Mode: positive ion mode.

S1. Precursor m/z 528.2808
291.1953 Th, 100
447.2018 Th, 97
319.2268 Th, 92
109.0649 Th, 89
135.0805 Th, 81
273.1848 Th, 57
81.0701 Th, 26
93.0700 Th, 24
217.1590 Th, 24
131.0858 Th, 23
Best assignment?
Ion C26H42NO10+, likely [M+NH4]+ of C26H38O10; structure open. It comes off at 696 s.
Peaks:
447.2018 = C24H31O8+ (loss of C2H11NO2)
319.2268 = C20H31O3+
291.1953 = C18H27O3+
273.1848 = C18H25O2+
217.1590 = C15H21O+
135.0805 = C9H11O+
131.0858 = C10H11+
109.0649 = C7H9O+
93.0700 = C7H9+
81.0701 = C6H9+

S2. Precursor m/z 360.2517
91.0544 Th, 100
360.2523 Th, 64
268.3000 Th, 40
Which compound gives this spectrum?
Composition C20H35NNaO3+; not identified further. Another ion of the same compound would help confirm this. It comes off at 687 s.
Peaks:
360.2523 = precursor
91.0544 = C7H7+

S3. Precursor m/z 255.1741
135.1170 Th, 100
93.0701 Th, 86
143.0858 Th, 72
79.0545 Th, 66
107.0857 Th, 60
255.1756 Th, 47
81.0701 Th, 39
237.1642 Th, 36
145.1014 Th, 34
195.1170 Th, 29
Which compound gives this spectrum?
Composition C18H23O+; not identified further. It comes off at 628 s.
Peaks:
255.1756 = precursor
237.1642 = C18H21+ (loss of H2O)
195.1170 = C15H15+ (loss of C3H8O)
145.1014 = C11H13+
143.0858 = C11H11+
135.1170 = C10H15+
107.0857 = C8H11+
93.0701 = C7H9+
81.0701 = C6H9+
79.0545 = C6H7+

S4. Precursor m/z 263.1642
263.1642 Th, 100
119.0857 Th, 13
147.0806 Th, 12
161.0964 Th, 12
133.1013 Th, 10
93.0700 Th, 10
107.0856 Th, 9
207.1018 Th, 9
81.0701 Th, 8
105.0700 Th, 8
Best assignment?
Composition C16H23O3+; not identified further. It comes off at 634 s.
Peaks:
263.1642 = precursor
207.1018 = C12H15O3+ (loss of C4H8)
161.0964 = C11H13O+
147.0806 = C10H11O+
133.1013 = C10H13+
119.0857 = C9H11+
107.0856 = C8H11+
105.0700 = C8H9+
93.0700 = C7H9+
81.0701 = C6H9+

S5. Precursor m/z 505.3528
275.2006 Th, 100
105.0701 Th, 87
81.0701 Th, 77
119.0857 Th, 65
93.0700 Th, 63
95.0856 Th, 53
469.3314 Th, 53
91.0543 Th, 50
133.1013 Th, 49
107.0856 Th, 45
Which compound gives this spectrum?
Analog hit: Enoxolone | CC1(C(=O)O)CCC2(C)CCC3(C)C(=C2C1)CC(=O)C1C2(C)CCC(O)C(C)(C)C2CCC13C | [M+H]+ | delta +34.0055 | +H2O2. Formula C30H48O6, [M+H]+. The scaffold is a hypothesis. It comes off at 666 s.
Peaks:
133.1013 = C10H13+
119.0857 = C9H11+
107.0856 = C8H11+
105.0701 = C8H9+
95.0856 = C7H11+
93.0700 = C7H9+
91.0543 = C7H7+
81.0701 = C6H9+

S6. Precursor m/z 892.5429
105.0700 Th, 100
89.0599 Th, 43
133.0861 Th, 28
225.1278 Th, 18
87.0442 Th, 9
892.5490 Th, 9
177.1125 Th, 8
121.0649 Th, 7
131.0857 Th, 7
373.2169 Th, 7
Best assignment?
Ion C48H78NO14+, likely [M+NH4]+ of C48H74O14; structure open. Class: Benzene and substituted derivatives. It comes off at 738 s.
Peaks:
892.5490 = precursor
373.2169 = C26H29O2+
225.1278 = C16H17O+
131.0857 = C10H11+
121.0649 = C8H9O+
105.0700 = C8H9+
87.0442 = C4H7O2+
Chance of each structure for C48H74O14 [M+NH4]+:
CC(c1ccccc1)c1ccc(OCCOCCOCCOCCOCCOCCOCCOCCOCCOCCOCCOCCOCCO)c(C(C)c2ccccc2)c1, p=30%
other, p=70%

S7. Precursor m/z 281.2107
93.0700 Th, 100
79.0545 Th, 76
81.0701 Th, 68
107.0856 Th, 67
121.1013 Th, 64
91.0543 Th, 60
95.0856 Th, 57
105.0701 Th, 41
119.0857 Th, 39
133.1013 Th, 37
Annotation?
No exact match. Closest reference: ilicic acid, C=C(C(=O)O)C1CCC2(C)CCCC(C)(O)C2C1 ([M+H]+ 253.1798), shifted by +28.0313 (+C2H4). Formula C17H28O3, [M+H]+. The link is tentative. It comes off at 657 s.
Peaks:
133.1013 = C10H13+
119.0857 = C9H11+
107.0856 = C8H11+
105.0701 = C8H9+
95.0856 = C7H11+
93.0700 = C7H9+
91.0543 = C7H7+
81.0701 = C6H9+
79.0545 = C6H7+

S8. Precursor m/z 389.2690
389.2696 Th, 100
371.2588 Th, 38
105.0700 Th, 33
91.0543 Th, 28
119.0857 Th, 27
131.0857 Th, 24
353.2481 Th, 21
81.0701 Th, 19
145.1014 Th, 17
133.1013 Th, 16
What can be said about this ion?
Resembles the [M+H-H2O]+ spectrum of Gitoxigenin (CC12CCC(O)CC1CCC1C2CCC2(C)C(C3=CC(=O)OC3)C(O)CC12O, m/z 373.2373); the precursor differs by +CH4. That gives C24H37O4+. The scaffold is a hypothesis. It comes off at 733 s.
Peaks:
389.2696 = precursor
371.2588 = C24H35O3+ (loss of H2O)
353.2481 = C24H33O2+ (loss of 2 H2O)
145.1014 = C11H13+
133.1013 = C10H13+
131.0857 = C10H11+
119.0857 = C9H11+
105.0700 = C8H9+
91.0543 = C7H7+
81.0701 = C6H9+

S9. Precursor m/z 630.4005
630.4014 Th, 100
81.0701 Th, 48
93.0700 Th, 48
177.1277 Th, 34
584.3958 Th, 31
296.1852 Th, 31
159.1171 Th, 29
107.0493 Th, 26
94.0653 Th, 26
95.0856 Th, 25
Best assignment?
Best ion formula, uncertain: C36H56NO8+. It comes off at 698 s.
Peaks:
630.4014 = precursor
584.3958 = C35H54NO6+ (loss of CH2O2)
296.1852 = C16H26NO4+
177.1277 = C12H17O+
159.1171 = C12H15+
107.0493 = C7H7O+
95.0856 = C7H11+
94.0653 = C6H8N+
93.0700 = C7H9+
81.0701 = C6H9+

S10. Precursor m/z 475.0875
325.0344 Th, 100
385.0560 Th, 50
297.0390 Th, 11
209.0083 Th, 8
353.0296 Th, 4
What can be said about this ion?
Composition C22H19O12+; not identified further. It comes off at 718 s.
Peaks:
385.0560 = C19H13O9+ (loss of C3H6O3)
325.0344 = C17H9O7+
297.0390 = C16H9O6+
209.0083 = C9H5O6+

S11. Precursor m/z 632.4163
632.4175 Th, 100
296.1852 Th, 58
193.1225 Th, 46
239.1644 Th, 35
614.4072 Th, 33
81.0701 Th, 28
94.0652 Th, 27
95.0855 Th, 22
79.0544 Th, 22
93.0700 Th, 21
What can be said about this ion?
The ion is best explained as C36H58NO8+. It comes off at 677 s.
Peaks:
632.4175 = precursor
614.4072 = C36H56NO7+ (loss of H2O)
296.1852 = C16H26NO4+
239.1644 = C14H23O3+
193.1225 = C12H17O2+
95.0855 = C7H11+
94.0652 = C6H8N+
93.0700 = C7H9+
81.0701 = C6H9+
79.0544 = C6H7+

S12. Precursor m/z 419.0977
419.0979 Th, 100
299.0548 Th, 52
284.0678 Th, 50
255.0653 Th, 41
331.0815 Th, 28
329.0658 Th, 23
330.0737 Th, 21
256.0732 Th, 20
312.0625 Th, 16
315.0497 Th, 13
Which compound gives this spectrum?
Composition C20H19O10+; not identified further. It comes off at 632 s.
Peaks:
419.0979 = precursor
331.0815 = C17H15O7+ (loss of C3H4O3)
330.0737 = C17H14O7+•
329.0658 = C17H13O7+ (loss of C3H6O3)
315.0497 = C16H11O7+
312.0625 = C17H12O6+•
299.0548 = C16H11O6+
284.0678 = C16H12O5+•
256.0732 = C15H12O4+•
255.0653 = C15H11O4+

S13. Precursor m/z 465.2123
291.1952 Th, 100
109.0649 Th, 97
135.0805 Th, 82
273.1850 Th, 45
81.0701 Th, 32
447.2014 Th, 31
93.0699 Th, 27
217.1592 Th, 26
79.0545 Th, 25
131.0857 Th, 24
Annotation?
Composition C24H33O9+; not identified further. It comes off at 698 s.
Peaks:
447.2014 = C24H31O8+ (loss of H2O)
291.1952 = C18H27O3+
273.1850 = C18H25O2+
217.1592 = C15H21O+
135.0805 = C9H11O+
131.0857 = C10H11+
109.0649 = C7H9O+
93.0699 = C7H9+
81.0701 = C6H9+
79.0545 = C6H7+

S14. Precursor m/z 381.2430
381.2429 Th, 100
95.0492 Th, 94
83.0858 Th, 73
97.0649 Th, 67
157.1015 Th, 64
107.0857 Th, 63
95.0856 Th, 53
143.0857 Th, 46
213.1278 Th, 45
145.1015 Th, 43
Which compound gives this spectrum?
Composition C25H33O3+; not identified further. It comes off at 721 s.
Peaks:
381.2429 = precursor
213.1278 = C15H17O+
157.1015 = C12H13+
145.1015 = C11H13+
143.0857 = C11H11+
107.0857 = C8H11+
97.0649 = C6H9O+
95.0856 = C7H11+
95.0492 = C6H7O+
83.0858 = C6H11+

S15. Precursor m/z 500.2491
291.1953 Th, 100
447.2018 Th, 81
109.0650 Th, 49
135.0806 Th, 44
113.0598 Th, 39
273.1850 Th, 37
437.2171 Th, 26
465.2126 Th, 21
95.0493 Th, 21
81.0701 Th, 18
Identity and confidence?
Ion C24H38NO10+, likely [M+NH4]+ of C24H34O10; structure open. It comes off at 628 s.
Peaks:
465.2126 = C24H33O9+ (loss of H2O + NH3)
447.2018 = C24H31O8+ (loss of 2 H2O + NH3)
437.2171 = C23H33O8+ (loss of CH5NO2)
291.1953 = C18H27O3+
273.1850 = C18H25O2+
135.0806 = C9H11O+
113.0598 = C6H9O2+
109.0650 = C7H9O+
95.0493 = C6H7O+
81.0701 = C6H9+

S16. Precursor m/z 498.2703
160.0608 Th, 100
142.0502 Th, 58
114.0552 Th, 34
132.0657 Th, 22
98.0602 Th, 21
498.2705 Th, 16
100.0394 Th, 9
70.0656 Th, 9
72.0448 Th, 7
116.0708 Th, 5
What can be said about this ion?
Best ion formula, uncertain: C25H40NO9+. It comes off at 689 s.
Peaks:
498.2705 = precursor
160.0608 = C6H10NO4+
142.0502 = C6H8NO3+
132.0657 = C5H10NO3+
116.0708 = C5H10NO2+
114.0552 = C5H8NO2+
100.0394 = C4H6NO2+
98.0602 = C5H8NO+
72.0448 = C3H6NO+
70.0656 = C4H8N+

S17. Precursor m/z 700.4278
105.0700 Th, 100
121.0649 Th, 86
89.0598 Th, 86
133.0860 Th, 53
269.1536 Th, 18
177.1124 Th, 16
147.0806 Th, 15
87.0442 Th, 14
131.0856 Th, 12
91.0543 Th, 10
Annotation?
Ion C36H62NO12+, likely [M+NH4]+ of C36H58O12; structure open. It comes off at 670 s.
Peaks:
269.1536 = C18H21O2+
177.1124 = C8H17O4+
147.0806 = C10H11O+
133.0860 = C6H13O3+
131.0856 = C10H11+
121.0649 = C8H9O+
105.0700 = C8H9+
91.0543 = C7H7+
89.0598 = C4H9O2+
87.0442 = C4H7O2+

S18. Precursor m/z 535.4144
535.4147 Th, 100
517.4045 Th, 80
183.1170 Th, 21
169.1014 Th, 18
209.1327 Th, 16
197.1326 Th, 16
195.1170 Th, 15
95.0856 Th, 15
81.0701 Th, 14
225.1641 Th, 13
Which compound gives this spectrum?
Composition C36H55O3+; not identified further. It comes off at 713 s.
Peaks:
535.4147 = precursor
517.4045 = C36H53O2+ (loss of H2O)
225.1641 = C17H21+
209.1327 = C16H17+
197.1326 = C15H17+
195.1170 = C15H15+
183.1170 = C14H15+
169.1014 = C13H13+
95.0856 = C7H11+
81.0701 = C6H9+

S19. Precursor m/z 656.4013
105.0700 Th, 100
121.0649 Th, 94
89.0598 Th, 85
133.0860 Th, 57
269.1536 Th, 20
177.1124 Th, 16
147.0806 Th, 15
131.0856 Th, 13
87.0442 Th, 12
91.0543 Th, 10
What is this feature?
Ion C34H58NO11+, likely [M+NH4]+ of C34H54O11; structure open. It comes off at 671 s.
Peaks:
269.1536 = C18H21O2+
177.1124 = C8H17O4+
147.0806 = C10H11O+
133.0860 = C6H13O3+
131.0856 = C10H11+
121.0649 = C8H9O+
105.0700 = C8H9+
91.0543 = C7H7+
89.0598 = C4H9O2+
87.0442 = C4H7O2+
Chance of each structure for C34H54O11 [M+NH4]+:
CC(c1ccccc1)c1ccc(OCCOCCOCCOCCOCCOCCOCCOCCOCCOCCO)cc1 (in silico), p=8%
CC(c1ccccc1)c1ccccc1OCCOCCOCCOCCOCCOCCOCCOCCOCCOCCO (in silico), p=3%
other, p=89%

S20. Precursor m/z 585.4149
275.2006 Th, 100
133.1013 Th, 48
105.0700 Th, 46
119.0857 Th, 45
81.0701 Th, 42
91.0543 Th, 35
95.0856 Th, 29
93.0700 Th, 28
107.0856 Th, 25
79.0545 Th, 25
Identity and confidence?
Composition C36H57O6+; not identified further. It comes off at 666 s.
Peaks:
275.2006 = C18H27O2+
133.1013 = C10H13+
119.0857 = C9H11+
107.0856 = C8H11+
105.0700 = C8H9+
95.0856 = C7H11+
93.0700 = C7H9+
91.0543 = C7H7+
81.0701 = C6H9+
79.0545 = C6H7+

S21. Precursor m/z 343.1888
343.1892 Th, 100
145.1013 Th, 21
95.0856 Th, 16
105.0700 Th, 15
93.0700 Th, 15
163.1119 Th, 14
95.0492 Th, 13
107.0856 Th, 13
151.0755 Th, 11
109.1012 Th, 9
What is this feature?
Composition C19H28NaO4+; not identified further. Another ion of the same compound would help confirm this. It comes off at 721 s.
Peaks:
343.1892 = precursor
163.1119 = C11H15O+
151.0755 = C9H11O2+
145.1013 = C11H13+
109.1012 = C8H13+
107.0856 = C8H11+
105.0700 = C8H9+
95.0856 = C7H11+
95.0492 = C6H7O+
93.0700 = C7H9+

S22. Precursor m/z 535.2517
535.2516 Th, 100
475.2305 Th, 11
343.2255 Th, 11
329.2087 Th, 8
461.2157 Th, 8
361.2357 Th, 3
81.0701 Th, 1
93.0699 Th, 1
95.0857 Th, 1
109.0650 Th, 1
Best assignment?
Ion C26H40NaO10+, likely [M+Na]+ of C26H40O10; structure open. It comes off at 683 s.
Peaks:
535.2516 = precursor
475.2305 = C24H36NaO8+ (loss of C2H4O2)
361.2357 = C20H34NaO4+
343.2255 = C20H32NaO3+
329.2087 = C19H30NaO3+
109.0650 = C7H9O+
95.0857 = C7H11+
93.0699 = C7H9+
81.0701 = C6H9+

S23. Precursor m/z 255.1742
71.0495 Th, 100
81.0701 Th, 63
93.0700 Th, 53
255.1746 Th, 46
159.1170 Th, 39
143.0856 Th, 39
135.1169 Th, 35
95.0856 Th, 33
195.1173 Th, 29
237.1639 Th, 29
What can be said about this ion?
Composition C18H23O+; not identified further. It comes off at 712 s.
Peaks:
255.1746 = precursor
237.1639 = C18H21+ (loss of H2O)
195.1173 = C15H15+ (loss of C3H8O)
159.1170 = C12H15+ (loss of C6H8O)
143.0856 = C11H11+
135.1169 = C10H15+
95.0856 = C7H11+
93.0700 = C7H9+
81.0701 = C6H9+
71.0495 = C4H7O+

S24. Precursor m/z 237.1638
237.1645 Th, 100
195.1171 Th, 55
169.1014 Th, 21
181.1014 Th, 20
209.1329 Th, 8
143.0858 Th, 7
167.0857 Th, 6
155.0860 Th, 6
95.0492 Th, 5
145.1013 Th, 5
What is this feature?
Composition C18H21+; not identified further. It comes off at 629 s.
Peaks:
237.1645 = precursor
209.1329 = C16H17+ (loss of C2H4)
195.1171 = C15H15+ (loss of C3H6)
181.1014 = C14H13+ (loss of C4H8)
169.1014 = C13H13+ (loss of C5H8)
167.0857 = C13H11+ (loss of C5H10)
155.0860 = C12H11+ (loss of C6H10)
145.1013 = C11H13+ (loss of C7H8)
143.0858 = C11H11+ (loss of C7H10)

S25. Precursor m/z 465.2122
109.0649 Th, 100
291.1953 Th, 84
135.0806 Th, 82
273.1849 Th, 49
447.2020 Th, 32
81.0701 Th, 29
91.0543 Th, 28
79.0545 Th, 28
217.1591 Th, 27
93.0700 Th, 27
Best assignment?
Composition C24H33O9+; not identified further. It comes off at 627 s.
Peaks:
447.2020 = C24H31O8+ (loss of H2O)
291.1953 = C18H27O3+
273.1849 = C18H25O2+
217.1591 = C15H21O+
135.0806 = C9H11O+
109.0649 = C7H9O+
93.0700 = C7H9+
91.0543 = C7H7+
81.0701 = C6H9+
79.0545 = C6H7+

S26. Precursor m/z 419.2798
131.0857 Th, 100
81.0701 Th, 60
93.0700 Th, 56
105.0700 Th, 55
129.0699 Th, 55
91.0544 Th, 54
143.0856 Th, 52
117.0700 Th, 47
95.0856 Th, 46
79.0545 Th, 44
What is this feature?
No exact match. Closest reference: 19-Hydroxybufalin, CC12CCC3C(CCC4CC(O)CCC43CO)C1(O)CCC2c1ccc(=O)oc1 ([M+H]+ 403.2479), shifted by +16.0313 (+CH4). So [M+H]+ of C25H38O5. The formula is firmer than the structure. It comes off at 694 s.
Peaks:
143.0856 = C11H11+
131.0857 = C10H11+
129.0699 = C10H9+
117.0700 = C9H9+
105.0700 = C8H9+
95.0856 = C7H11+
93.0700 = C7H9+
91.0544 = C7H7+
81.0701 = C6H9+
79.0545 = C6H7+

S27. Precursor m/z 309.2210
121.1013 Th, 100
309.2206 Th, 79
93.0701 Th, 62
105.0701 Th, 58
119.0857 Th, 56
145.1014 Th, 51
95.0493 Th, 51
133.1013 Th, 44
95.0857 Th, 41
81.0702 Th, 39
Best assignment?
Composition C22H29O+; not identified further. It comes off at 747 s.
Peaks:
309.2206 = precursor
145.1014 = C11H13+
133.1013 = C10H13+
119.0857 = C9H11+
105.0701 = C8H9+
95.0857 = C7H11+
95.0493 = C6H7O+
93.0701 = C7H9+
81.0702 = C6H9+
Chance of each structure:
CC(C=CC=C(C)C=CC1C(C)=CC(O)CC1(C)C)=CC=CC=O as [M+H-H2O]+, p=19%
CC(C=CC=C(C)C=CC=CC1=C(C)C=CCC1(C)C)=CC=O as [M+H]+, p=11%
2,6,11,15-tetramethyloctadeca-2,4,6,8,10,12,14,16-octaenal, CC=CC(C)=CC=CC(C)=CC=CC=C(C)C=CC=C(C)C=O as [M+H]+, p=4%
other, p=66%

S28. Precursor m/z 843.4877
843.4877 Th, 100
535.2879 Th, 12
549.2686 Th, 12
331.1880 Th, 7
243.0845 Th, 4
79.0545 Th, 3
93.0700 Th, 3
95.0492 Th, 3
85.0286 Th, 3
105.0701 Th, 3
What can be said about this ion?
Ion C45H72NaO13+, likely [M+Na]+ of C45H72O13; structure open. It comes off at 736 s.
Peaks:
843.4877 = precursor
535.2879 = C27H44NaO9+
331.1880 = C18H28NaO4+
243.0845 = C9H16NaO6+
105.0701 = C8H9+
95.0492 = C6H7O+
93.0700 = C7H9+
85.0286 = C4H5O2+
79.0545 = C6H7+

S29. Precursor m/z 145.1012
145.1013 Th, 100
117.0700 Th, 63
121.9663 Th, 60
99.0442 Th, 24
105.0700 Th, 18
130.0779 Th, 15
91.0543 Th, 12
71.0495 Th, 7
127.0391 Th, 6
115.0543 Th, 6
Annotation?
Composition C11H13+; not identified further. It comes off at 639 s.
Peaks:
145.1013 = precursor
130.0779 = C10H10+•
117.0700 = C9H9+ (loss of C2H4)
115.0543 = C9H7+ (loss of C2H6)
105.0700 = C8H9+ (loss of C3H4)
91.0543 = C7H7+ (loss of C4H6)

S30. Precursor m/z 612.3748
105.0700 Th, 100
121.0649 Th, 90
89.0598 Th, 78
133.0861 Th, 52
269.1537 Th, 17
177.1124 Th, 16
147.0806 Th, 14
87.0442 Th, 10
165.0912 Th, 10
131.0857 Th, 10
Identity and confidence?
Ion C32H54NO10+, likely [M+NH4]+ of C32H50O10; structure open. It comes off at 672 s.
Peaks:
269.1537 = C18H21O2+
177.1124 = C8H17O4+
165.0912 = C10H13O2+
147.0806 = C10H11O+
133.0861 = C6H13O3+
131.0857 = C10H11+
121.0649 = C8H9O+
105.0700 = C8H9+
89.0598 = C4H9O2+
87.0442 = C4H7O2+
Chance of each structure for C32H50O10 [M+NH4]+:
CC(c1ccccc1)c1ccc(OCCOCCOCCOCCOCCOCCOCCOCCOCCO)cc1 (in silico), p=9%
OCCOCCOCCOCCOCCOCCOCCOCCOCCOc1ccccc1CCc1ccccc1 (in silico), p=3%
other, p=88%

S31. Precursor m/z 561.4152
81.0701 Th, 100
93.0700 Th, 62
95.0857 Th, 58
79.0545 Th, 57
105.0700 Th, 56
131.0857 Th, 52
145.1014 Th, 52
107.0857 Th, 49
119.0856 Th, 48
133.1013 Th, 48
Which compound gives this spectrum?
Ion C34H57O6+, likely [M+H]+ of C34H56O6; structure open. It comes off at 650 s.
Peaks:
145.1014 = C11H13+
133.1013 = C10H13+
131.0857 = C10H11+
119.0856 = C9H11+
107.0857 = C8H11+
105.0700 = C8H9+
95.0857 = C7H11+
93.0700 = C7H9+
81.0701 = C6H9+
79.0545 = C6H7+

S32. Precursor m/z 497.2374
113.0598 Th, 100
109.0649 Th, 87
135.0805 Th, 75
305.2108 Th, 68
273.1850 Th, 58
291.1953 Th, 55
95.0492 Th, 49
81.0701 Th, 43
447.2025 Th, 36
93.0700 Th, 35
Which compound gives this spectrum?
Composition C25H37O10+; not identified further. It comes off at 679 s.
Peaks:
447.2025 = C24H31O8+ (loss of CH6O2)
305.2108 = C19H29O3+
291.1953 = C18H27O3+
273.1850 = C18H25O2+
135.0805 = C9H11O+
113.0598 = C6H9O2+
109.0649 = C7H9O+
95.0492 = C6H7O+
93.0700 = C7H9+
81.0701 = C6H9+

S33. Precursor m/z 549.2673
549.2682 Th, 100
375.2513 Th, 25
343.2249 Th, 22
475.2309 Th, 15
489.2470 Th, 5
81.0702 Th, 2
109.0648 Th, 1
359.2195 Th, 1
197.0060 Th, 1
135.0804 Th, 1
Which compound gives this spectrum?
Ion C27H42NaO10+, likely [M+Na]+ of C27H42O10; structure open. It comes off at 695 s.
Peaks:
549.2682 = precursor
489.2470 = C25H38NaO8+ (loss of C2H4O2)
475.2309 = C24H36NaO8+ (loss of C3H6O2)
375.2513 = C21H36NaO4+
359.2195 = C20H32NaO4+
343.2249 = C20H32NaO3+
197.0060 = C6H6NaO6+
135.0804 = C9H11O+
109.0648 = C7H9O+
81.0702 = C6H9+

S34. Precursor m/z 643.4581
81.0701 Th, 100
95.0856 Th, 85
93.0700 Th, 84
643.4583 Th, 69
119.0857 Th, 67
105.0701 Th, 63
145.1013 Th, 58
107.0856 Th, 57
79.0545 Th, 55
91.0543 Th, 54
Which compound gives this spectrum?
Composition C39H63O7+; not identified further. It comes off at 673 s.
Peaks:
643.4583 = precursor
145.1013 = C11H13+
119.0857 = C9H11+
107.0856 = C8H11+
105.0701 = C8H9+
95.0856 = C7H11+
93.0700 = C7H9+
91.0543 = C7H7+
81.0701 = C6H9+
79.0545 = C6H7+

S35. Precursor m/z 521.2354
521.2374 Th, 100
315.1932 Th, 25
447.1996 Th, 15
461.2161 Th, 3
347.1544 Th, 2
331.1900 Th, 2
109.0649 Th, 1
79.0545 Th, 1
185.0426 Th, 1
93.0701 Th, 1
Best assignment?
Ion C25H38NaO10+, likely [M+Na]+ of C25H38O10; structure open. It comes off at 629 s.
Peaks:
521.2374 = precursor
461.2161 = C23H34NaO8+ (loss of C2H4O2)
447.1996 = C22H32NaO8+ (loss of C3H6O2)
331.1900 = C20H27O4+
315.1932 = C18H28NaO3+
109.0649 = C7H9O+
Chance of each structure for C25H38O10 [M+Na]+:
Asebotoxin VII, CCC(=O)OC1C2CCC3(O)C(C)(O)C4C5OC5C(C)(C)C4(O)C(O)C(OC(C)=O)C13CC2(C)O, p=7%
CCC(=O)OC1C2CCC3(O)C(C)(O)C4C5OC5C(C)(C)C4(O)C(OC(C)=O)C(O)C13CC2(C)O, p=4%
other, p=89%

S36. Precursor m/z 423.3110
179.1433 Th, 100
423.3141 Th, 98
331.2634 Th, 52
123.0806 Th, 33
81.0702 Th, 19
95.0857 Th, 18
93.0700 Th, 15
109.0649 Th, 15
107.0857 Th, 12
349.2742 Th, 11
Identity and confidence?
Unassigned. It comes off at 740 s.

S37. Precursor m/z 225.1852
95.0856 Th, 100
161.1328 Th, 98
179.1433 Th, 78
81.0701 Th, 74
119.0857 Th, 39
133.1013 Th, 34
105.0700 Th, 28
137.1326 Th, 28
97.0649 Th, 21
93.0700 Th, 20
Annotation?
Composition C14H25O2+; not identified further. It comes off at 697 s.
Peaks:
179.1433 = C12H19O+ (loss of C2H6O)
161.1328 = C12H17+ (loss of C2H8O2)
137.1326 = C10H17+ (loss of C4H8O2)
119.0857 = C9H11+
105.0700 = C8H9+
97.0649 = C6H9O+
95.0856 = C7H11+
93.0700 = C7H9+
81.0701 = C6H9+

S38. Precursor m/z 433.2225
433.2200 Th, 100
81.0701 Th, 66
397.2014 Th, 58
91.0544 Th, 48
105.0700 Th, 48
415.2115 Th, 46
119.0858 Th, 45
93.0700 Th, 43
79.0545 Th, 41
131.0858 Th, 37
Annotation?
No annotation. It comes off at 638 s.

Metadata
Study organism: Solanum lycopersicum
Acquired on: Q Exactive
Method: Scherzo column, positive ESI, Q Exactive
Extract: methanol-water (1:1)
Data set: Tomato Endophyte Positive Mode
Keywords: Tomato, Endophyte
